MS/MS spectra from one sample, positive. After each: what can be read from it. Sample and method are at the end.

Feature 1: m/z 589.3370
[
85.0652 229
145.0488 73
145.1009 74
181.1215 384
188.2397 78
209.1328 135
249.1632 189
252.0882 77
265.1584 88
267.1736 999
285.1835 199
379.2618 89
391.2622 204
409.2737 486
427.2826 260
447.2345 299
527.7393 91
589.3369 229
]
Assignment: Ion formula C33H49O9+; adduct and structure open. Confidence 0.99. It comes off at 6.0 min.
Fragment ions: 589.3369: C33H49O9+ precursor; 427.2826: C27H39O4+; 409.2737: C27H37O3+; 391.2622: C27H35O2+; 379.2618: C26H35O2+; 267.1736: C19H23O+; 265.1584: C19H21O+; 249.1632: C19H21+; 209.1328: C16H17+; 181.1215: C11H17O2+; 145.1009: C11H13+; 145.0488: C6H9O4+; 85.0652: C5H9O+

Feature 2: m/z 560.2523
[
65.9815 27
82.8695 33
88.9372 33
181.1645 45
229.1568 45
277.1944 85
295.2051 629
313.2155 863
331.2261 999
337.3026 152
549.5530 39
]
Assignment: Unassigned. It comes off at 6.3 min.

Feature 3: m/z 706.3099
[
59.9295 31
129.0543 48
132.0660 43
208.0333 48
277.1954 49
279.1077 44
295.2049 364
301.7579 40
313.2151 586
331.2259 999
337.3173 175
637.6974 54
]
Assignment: C32H52NO14S+; most likely C32H48O14S as [M+NH4]+. No structure assigned. Confidence 0.96. It comes off at 6.2 min.
Fragment ions: 331.2259: C21H31O3+; 313.2151: C21H29O2+; 295.2049: C21H27O+; 279.1077: C11H19O8+; 277.1954: C21H25+; 129.0543: C6H9O3+
Structure candidates for C32H48O14S [M+NH4]+, most likely first: CC(=O)C1=CCC2C3CC=C4CC(OS(=O)(=O)O)CC(OC5OCC(O)C(O)C5OC5OC(C)C(O)C(O)C5O)C4(C)C3CCC12C (in silico), p=21%; none of these, p=79%

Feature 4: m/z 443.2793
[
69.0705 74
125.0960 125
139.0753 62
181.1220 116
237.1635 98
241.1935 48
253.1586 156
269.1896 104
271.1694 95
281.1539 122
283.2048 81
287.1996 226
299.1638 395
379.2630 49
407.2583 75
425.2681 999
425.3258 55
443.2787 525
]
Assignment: Ion formula C27H39O5+; adduct and structure open. Confidence 0.99. It comes off at 6.0 min.
Fragment ions: 443.2787: C27H39O5+ precursor; 425.2681: C27H37O4+ (H2O lost); 407.2583: C27H35O3+ (2 H2O lost); 379.2630: C26H35O2+ (CH2O2 + H2O lost); 299.1638: C19H23O3+; 287.1996: C19H27O2+; 283.2048: C20H27O+; 281.1539: C19H21O2+; 271.1694: C18H23O2+; 269.1896: C19H25O+; 253.1586: C18H21O+; 237.1635: C18H21+; 181.1220: C11H17O2+; 139.0753: C8H11O2+; 125.0960: C8H13O+; 69.0705: C5H9+

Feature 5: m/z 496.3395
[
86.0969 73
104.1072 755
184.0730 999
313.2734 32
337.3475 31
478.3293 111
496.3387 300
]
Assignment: LPC 16:0, C24H50NO7P, [M+H]+; lysophosphatidylcholine by its class-specific fragments. It comes off at 6.9 min.
Fragment ions: 496.3387: C24H51NO7P+ precursor; 478.3293: C24H49NO6P+ (H2O lost); 184.0730: C5H15NO4P+; 104.1072: C5H14NO+; 86.0969: C5H12N+

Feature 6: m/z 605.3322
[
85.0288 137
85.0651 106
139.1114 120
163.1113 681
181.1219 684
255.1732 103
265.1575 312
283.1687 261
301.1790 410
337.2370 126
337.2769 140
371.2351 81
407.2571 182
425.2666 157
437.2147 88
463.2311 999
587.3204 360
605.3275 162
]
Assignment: Ion formula C33H49O10+; adduct and structure open. Confidence 0.97. It comes off at 6.1 min.
Fragment ions: 605.3275: C33H49O10+ precursor; 587.3204: C33H47O9+ (H2O lost); 463.2311: C25H35O8+; 425.2666: C27H37O4+; 407.2571: C27H35O3+; 337.2370: C20H33O4+; 301.1790: C19H25O3+; 283.1687: C19H23O2+; 265.1575: C19H21O+; 255.1732: C18H23O+; 181.1219: C11H17O2+; 163.1113: C11H15O+; 139.1114: C9H15O+; 85.0651: C5H9O+; 85.0288: C4H5O2+

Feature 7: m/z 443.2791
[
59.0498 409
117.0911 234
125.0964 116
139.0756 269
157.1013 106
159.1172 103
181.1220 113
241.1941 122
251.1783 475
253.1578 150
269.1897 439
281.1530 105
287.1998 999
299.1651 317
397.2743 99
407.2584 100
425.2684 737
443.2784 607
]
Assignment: Ion formula C27H39O5+; adduct and structure open. Confidence 0.93. It comes off at 6.2 min.
Fragment ions: 443.2784: C27H39O5+ precursor; 425.2684: C27H37O4+ (H2O lost); 407.2584: C27H35O3+ (2 H2O lost); 397.2743: C26H37O3+ (CH2O2 lost); 299.1651: C19H23O3+; 287.1998: C19H27O2+; 281.1530: C19H21O2+; 269.1897: C19H25O+; 253.1578: C18H21O+; 251.1783: C19H23+; 241.1941: C18H25+; 181.1220: C11H17O2+; 159.1172: C12H15+; 157.1013: C12H13+; 139.0756: C8H11O2+; 125.0964: C8H13O+; 117.0911: C6H13O2+; 59.0498: C3H7O+

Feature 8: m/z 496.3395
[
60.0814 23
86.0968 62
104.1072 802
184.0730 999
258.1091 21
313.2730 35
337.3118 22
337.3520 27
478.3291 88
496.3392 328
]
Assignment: Lipid: LPC 16:0 (C24H50NO7P, [M+H]+). It comes off at 6.9 min.
Fragment ions: 496.3392: C24H51NO7P+ precursor; 478.3291: C24H49NO6P+ (H2O lost); 184.0730: C5H15NO4P+; 104.1072: C5H14NO+; 86.0968: C5H12N+

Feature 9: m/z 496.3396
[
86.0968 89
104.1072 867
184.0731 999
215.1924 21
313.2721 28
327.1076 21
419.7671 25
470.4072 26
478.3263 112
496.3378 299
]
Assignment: [M+H]+ of LPC 16:0, C24H50NO7P (rule-based lipid annotation). It comes off at 6.8 min.
Fragment ions: 496.3378: C24H51NO7P+ precursor; 184.0731: C5H15NO4P+; 104.1072: C5H14NO+; 86.0968: C5H12N+

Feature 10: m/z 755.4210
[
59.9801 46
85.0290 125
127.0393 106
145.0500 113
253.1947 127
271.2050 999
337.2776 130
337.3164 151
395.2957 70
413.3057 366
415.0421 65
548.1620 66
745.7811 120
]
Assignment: Ion formula C39H63O14+; adduct and structure open. Class: Steroids and steroid derivatives. Confidence 0.99. It comes off at 6.2 min.
Fragment ions: 413.3057: C27H41O3+; 395.2957: C27H39O2+; 271.2050: C19H27O+; 253.1947: C19H25+; 145.0500: C6H9O4+; 85.0290: C4H5O2+

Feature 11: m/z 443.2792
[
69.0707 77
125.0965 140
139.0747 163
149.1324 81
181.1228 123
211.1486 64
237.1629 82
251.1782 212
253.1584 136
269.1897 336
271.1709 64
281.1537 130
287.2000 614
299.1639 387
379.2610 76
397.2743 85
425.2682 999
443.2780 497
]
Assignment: Ion formula C27H39O5+; adduct and structure open. Confidence 0.99. It comes off at 6.0 min.
Fragment ions: 443.2780: C27H39O5+ precursor; 425.2682: C27H37O4+ (H2O lost); 397.2743: C26H37O3+ (CH2O2 lost); 299.1639: C19H23O3+; 287.2000: C19H27O2+; 281.1537: C19H21O2+; 269.1897: C19H25O+; 253.1584: C18H21O+; 251.1782: C19H23+; 237.1629: C18H21+; 211.1486: C16H19+; 181.1228: C11H17O2+; 149.1324: C11H17+; 139.0747: C8H11O2+; 125.0965: C8H13O+; 69.0707: C5H9+

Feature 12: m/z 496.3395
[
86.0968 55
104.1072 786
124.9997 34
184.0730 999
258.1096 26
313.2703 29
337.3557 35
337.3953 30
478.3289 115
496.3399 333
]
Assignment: [M+H]+ of LPC 16:0, C24H50NO7P (rule-based lipid annotation). It comes off at 6.9 min.
Fragment ions: 496.3399: C24H51NO7P+ precursor; 478.3289: C24H49NO6P+ (H2O lost); 184.0730: C5H15NO4P+; 104.1072: C5H14NO+; 86.0968: C5H12N+

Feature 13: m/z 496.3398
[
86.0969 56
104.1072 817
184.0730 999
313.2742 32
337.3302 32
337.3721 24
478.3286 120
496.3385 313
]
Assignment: Level 3: LPC 16:0 | C24H50NO7P | [M+H]+. Branching and the place of the chain on the backbone are not determined. It comes off at 6.9 min.
Fragment ions: 496.3385: C24H51NO7P+ precursor; 478.3286: C24H49NO6P+ (H2O lost); 184.0730: C5H15NO4P+; 104.1072: C5H14NO+; 86.0969: C5H12N+

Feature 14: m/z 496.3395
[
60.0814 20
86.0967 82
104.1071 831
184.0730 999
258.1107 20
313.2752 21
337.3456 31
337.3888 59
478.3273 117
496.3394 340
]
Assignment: Level 3: LPC 16:0 | C24H50NO7P | [M+H]+. It comes off at 6.8 min.
Fragment ions: 496.3394: C24H51NO7P+ precursor; 478.3273: C24H49NO6P+ (H2O lost); 184.0730: C5H15NO4P+; 104.1071: C5H14NO+; 86.0967: C5H12N+

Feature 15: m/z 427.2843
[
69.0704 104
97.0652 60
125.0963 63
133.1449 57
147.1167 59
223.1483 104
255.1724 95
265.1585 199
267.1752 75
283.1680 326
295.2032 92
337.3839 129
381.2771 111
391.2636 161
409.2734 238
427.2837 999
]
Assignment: Ion formula C27H39O4+; adduct and structure open. Confidence 1.00. It comes off at 6.6 min.
Fragment ions: 427.2837: C27H39O4+ precursor; 409.2734: C27H37O3+ (H2O lost); 391.2636: C27H35O2+ (2 H2O lost); 381.2771: C26H37O2+ (CH2O2 lost); 283.1680: C19H23O2+; 267.1752: C19H23O+; 265.1585: C19H21O+; 223.1483: C17H19+; 147.1167: C11H15+; 125.0963: C8H13O+; 97.0652: C6H9O+; 69.0704: C5H9+

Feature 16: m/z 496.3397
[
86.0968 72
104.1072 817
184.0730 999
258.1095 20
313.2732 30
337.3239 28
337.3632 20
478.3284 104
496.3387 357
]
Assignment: Fragments are those of a lysophosphatidylcholine. Mass fits LPC 16:0, C24H50NO7P, as [M+H]+. It comes off at 6.9 min.
Fragment ions: 496.3387: C24H51NO7P+ precursor; 478.3284: C24H49NO6P+ (H2O lost); 184.0730: C5H15NO4P+; 104.1072: C5H14NO+; 86.0968: C5H12N+

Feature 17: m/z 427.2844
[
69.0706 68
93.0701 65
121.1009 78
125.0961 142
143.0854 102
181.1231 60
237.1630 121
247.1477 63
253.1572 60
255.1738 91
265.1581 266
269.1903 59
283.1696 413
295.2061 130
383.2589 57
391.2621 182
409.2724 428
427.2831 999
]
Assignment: Ion formula C27H39O4+; adduct and structure open. Confidence 1.00. It comes off at 6.3 min.
Fragment ions: 427.2831: C27H39O4+ precursor; 409.2724: C27H37O3+ (H2O lost); 391.2621: C27H35O2+ (2 H2O lost); 383.2589: C25H35O3+ (C2H4O lost); 295.2061: C21H27O+; 283.1696: C19H23O2+; 269.1903: C19H25O+; 265.1581: C19H21O+; 255.1738: C18H23O+; 237.1630: C18H21+; 181.1231: C11H17O2+; 143.0854: C11H11+; 125.0961: C8H13O+; 121.1009: C9H13+; 93.0701: C7H9+; 69.0706: C5H9+

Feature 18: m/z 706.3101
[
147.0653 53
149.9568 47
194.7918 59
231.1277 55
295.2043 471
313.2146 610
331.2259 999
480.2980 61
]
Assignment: C32H52NO14S+; most likely C32H48O14S as [M+NH4]+. No structure assigned. Confidence 0.97. It comes off at 6.3 min.
Fragment ions: 480.2980: C23H46NO7S+; 331.2259: C21H31O3+; 295.2043: C21H27O+; 147.0653: C6H11O4+
Structure candidates for C32H48O14S [M+NH4]+, most likely first: CC(=O)C1=CCC2C3CC=C4CC(OS(=O)(=O)O)CC(OC5OCC(O)C(O)C5OC5OC(C)C(O)C(O)C5O)C4(C)C3CCC12C (in silico), p=21%; none of these, p=79%

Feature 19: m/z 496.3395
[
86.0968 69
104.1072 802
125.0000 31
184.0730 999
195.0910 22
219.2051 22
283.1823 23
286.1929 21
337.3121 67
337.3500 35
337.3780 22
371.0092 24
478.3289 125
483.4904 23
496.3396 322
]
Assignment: LPC 16:0, C24H50NO7P, [M+H]+; lysophosphatidylcholine by its class-specific fragments. It comes off at 6.8 min.
Fragment ions: 496.3396: C24H51NO7P+ precursor; 478.3289: C24H49NO6P+ (H2O lost); 184.0730: C5H15NO4P+; 104.1072: C5H14NO+; 86.0968: C5H12N+

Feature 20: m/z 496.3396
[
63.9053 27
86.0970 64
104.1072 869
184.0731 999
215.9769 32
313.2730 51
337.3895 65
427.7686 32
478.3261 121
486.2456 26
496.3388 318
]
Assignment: LPC 16:0, C24H50NO7P, [M+H]+; lysophosphatidylcholine by its class-specific fragments. It comes off at 6.8 min.
Fragment ions: 496.3388: C24H51NO7P+ precursor; 313.2730: C19H37O3+; 184.0731: C5H15NO4P+; 104.1072: C5H14NO+; 86.0970: C5H12N+

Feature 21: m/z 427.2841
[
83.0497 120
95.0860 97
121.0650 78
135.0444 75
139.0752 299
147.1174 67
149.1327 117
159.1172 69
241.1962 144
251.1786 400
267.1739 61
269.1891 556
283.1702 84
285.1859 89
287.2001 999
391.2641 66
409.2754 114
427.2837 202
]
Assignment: Ion formula C27H39O4+; adduct and structure open. Confidence 1.00. It comes off at 6.2 min.
Fragment ions: 427.2837: C27H39O4+ precursor; 391.2641: C27H35O2+ (2 H2O lost); 287.2001: C19H27O2+; 283.1702: C19H23O2+; 269.1891: C19H25O+; 267.1739: C19H23O+; 251.1786: C19H23+; 159.1172: C12H15+; 149.1327: C11H17+; 147.1174: C11H15+; 139.0752: C8H11O2+; 135.0444: C8H7O2+; 121.0650: C8H9O+; 95.0860: C7H11+; 83.0497: C5H7O+

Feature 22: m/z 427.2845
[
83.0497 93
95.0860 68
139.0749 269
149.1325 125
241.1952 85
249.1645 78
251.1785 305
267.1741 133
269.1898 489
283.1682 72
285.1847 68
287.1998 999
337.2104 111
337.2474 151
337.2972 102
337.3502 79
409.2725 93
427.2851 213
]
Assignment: Ion formula C27H39O4+; adduct and structure open. Class: Steroids and steroid derivatives. Confidence 1.00. It comes off at 6.2 min.
Fragment ions: 427.2851: C27H39O4+ precursor; 409.2725: C27H37O3+ (H2O lost); 287.1998: C19H27O2+; 285.1847: C19H25O2+; 283.1682: C19H23O2+; 269.1898: C19H25O+; 267.1741: C19H23O+; 251.1785: C19H23+; 249.1645: C19H21+; 241.1952: C18H25+; 149.1325: C11H17+; 139.0749: C8H11O2+; 95.0860: C7H11+; 83.0497: C5H7O+

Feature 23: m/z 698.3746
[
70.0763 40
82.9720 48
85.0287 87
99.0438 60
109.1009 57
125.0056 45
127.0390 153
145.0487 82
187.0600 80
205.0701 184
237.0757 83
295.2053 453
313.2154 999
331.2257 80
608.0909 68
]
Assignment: C35H56NO13+; most likely C35H52O13 as [M+NH4]+. No structure assigned. Confidence 0.96. It comes off at 6.2 min.
Fragment ions: 331.2257: C21H31O3+; 313.2154: C21H29O2+; 295.2053: C21H27O+; 237.0757: C12H13O5+; 205.0701: C8H13O6+; 187.0600: C8H11O5+; 145.0487: C6H9O4+; 109.1009: C8H13+; 99.0438: C5H7O2+; 85.0287: C4H5O2+

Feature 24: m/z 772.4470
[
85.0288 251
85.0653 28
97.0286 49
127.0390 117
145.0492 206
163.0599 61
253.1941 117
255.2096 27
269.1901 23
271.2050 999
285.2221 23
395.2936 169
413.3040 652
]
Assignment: C39H66NO14+; most likely C39H62O14 as [M+NH4]+. No structure assigned. Class: Steroids and steroid derivatives. Confidence 0.99. It comes off at 6.2 min.
Fragment ions: 413.3040: C27H41O3+; 395.2936: C27H39O2+; 271.2050: C19H27O+; 253.1941: C19H25+; 163.0599: C6H11O5+; 145.0492: C6H9O4+; 97.0286: C5H5O2+; 85.0288: C4H5O2+
Structure candidates for C39H62O14 [M+NH4]+, most likely first: C=C1CCC2(OC1)OC1CC3C4CCC5CC(OC6OC(CO)C(O)C(O)C6OC6OC(CO)C(O)C(O)C6O)CCC5(C)C4CC(O)C3(C)C1C2C, p=10%; none of these, p=90%

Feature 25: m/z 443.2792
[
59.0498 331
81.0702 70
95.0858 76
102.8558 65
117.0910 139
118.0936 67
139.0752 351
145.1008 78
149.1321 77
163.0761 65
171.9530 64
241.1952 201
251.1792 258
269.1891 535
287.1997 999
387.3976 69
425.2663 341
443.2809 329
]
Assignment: Ion formula C27H39O5+; adduct and structure open. Confidence 0.93. It comes off at 6.2 min.
Fragment ions: 443.2809: C27H39O5+ precursor; 287.1997: C19H27O2+; 269.1891: C19H25O+; 251.1792: C19H23+; 241.1952: C18H25+; 163.0761: C10H11O2+; 149.1321: C11H17+; 145.1008: C11H13+; 139.0752: C8H11O2+; 117.0910: C6H13O2+; 95.0858: C7H11+; 81.0702: C6H9+; 59.0498: C3H7O+

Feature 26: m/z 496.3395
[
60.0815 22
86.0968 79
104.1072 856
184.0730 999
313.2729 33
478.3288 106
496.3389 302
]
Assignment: Lipid: LPC 16:0 (C24H50NO7P, [M+H]+). It comes off at 6.9 min.
Fragment ions: 496.3389: C24H51NO7P+ precursor; 478.3288: C24H49NO6P+ (H2O lost); 184.0730: C5H15NO4P+; 104.1072: C5H14NO+; 86.0968: C5H12N+

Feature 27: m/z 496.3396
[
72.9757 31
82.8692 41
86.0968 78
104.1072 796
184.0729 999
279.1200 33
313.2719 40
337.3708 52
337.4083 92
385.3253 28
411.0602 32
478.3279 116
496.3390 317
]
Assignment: [M+H]+ of LPC 16:0, C24H50NO7P (rule-based lipid annotation). It comes off at 6.8 min.
Fragment ions: 496.3390: C24H51NO7P+ precursor; 478.3279: C24H49NO6P+ (H2O lost); 184.0729: C5H15NO4P+; 104.1072: C5H14NO+; 86.0968: C5H12N+

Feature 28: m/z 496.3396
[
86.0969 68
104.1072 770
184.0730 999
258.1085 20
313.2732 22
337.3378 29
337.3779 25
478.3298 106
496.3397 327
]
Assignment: Level 3: LPC 16:0 | C24H50NO7P | [M+H]+. It comes off at 6.9 min.
Fragment ions: 496.3397: C24H51NO7P+ precursor; 478.3298: C24H49NO6P+ (H2O lost); 184.0730: C5H15NO4P+; 104.1072: C5H14NO+; 86.0969: C5H12N+

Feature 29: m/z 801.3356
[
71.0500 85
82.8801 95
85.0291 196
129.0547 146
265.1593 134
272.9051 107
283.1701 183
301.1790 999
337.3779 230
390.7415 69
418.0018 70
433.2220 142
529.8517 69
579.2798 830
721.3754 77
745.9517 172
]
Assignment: No confident match or formula. It comes off at 6.7 min.

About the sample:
Organism or sample type: Ruscus aculeatus
Instrument: Orbitrap Fusion
Sample: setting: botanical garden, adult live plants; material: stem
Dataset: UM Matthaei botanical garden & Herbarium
Tags: Plant peptides
Accession: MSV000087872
